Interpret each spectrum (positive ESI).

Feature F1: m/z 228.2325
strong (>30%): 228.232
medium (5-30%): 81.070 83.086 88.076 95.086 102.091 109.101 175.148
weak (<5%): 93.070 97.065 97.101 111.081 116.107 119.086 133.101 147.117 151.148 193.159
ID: C14H30NO+; most likely C14H29NO as [M+H]+. No structure assigned. (p = 0.92). Elutes at 10.7 min.
Peak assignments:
81.070: C6H9+
83.086: C6H11+
88.076: C4H10NO+
93.070: C7H9+
95.086: C7H11+
97.065: C6H9O+
97.101: C7H13+
102.091: C5H12NO+
109.101: C8H13+
111.081: C7H11O+
116.107: C6H14NO+
151.148: C11H19+
228.232: C14H30NO+ (precursor)
Possible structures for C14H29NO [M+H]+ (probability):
0.16 Tetradecanamide, CCCCCCCCCCCCCC(N)=O
0.04 NN-Dimethyllauramide, CCCCCCCCCCCC(=O)N(C)C
0.80 none of these

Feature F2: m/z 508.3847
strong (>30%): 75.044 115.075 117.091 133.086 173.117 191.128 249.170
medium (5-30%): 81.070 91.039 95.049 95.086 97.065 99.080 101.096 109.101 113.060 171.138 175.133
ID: Ion formula probably C26H54NO8+. Another ion of the same compound would help confirm this. (p = 0.66). Elutes at 10.7 min.
Peak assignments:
75.044: C3H7O2+
81.070: C6H9+
91.039: C3H7O3+
95.049: C6H7O+
95.086: C7H11+
97.065: C6H9O+
99.080: C6H11O+
101.096: C6H13O+
109.101: C8H13+
113.060: C6H9O2+
115.075: C6H11O2+
117.091: C6H13O2+
133.086: C6H13O3+
171.138: C10H19O2+
173.117: C9H17O3+
175.133: C9H19O3+
191.128: C9H19O4+
249.170: C12H25O5+

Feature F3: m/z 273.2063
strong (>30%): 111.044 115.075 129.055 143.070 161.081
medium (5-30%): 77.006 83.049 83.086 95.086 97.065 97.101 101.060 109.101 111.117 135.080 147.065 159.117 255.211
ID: C15H29O4+; most likely C15H28O4 as [M+H]+. No structure assigned. (p = 0.98). Elutes at 10.8 min.
Peak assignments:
83.049: C5H7O+
83.086: C6H11+
95.086: C7H11+
97.065: C6H9O+
97.101: C7H13+
101.060: C5H9O2+
109.101: C8H13+
111.044: C6H7O2+
111.117: C8H15+
115.075: C6H11O2+
129.055: C6H9O3+
135.080: C9H11O+
143.070: C7H11O3+
147.065: C6H11O4+
159.117: C12H15+
161.081: C7H13O4+

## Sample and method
Source given for the study: environmental samples
Acquired on: Q Exactive
Preparation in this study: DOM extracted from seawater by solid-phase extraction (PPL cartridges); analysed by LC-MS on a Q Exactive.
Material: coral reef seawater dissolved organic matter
Setting: coral reef
Extract: solid-phase extraction (PPL)
Method: Q Exactive LC-MS
Title: DOM - Curacao Coral Reef
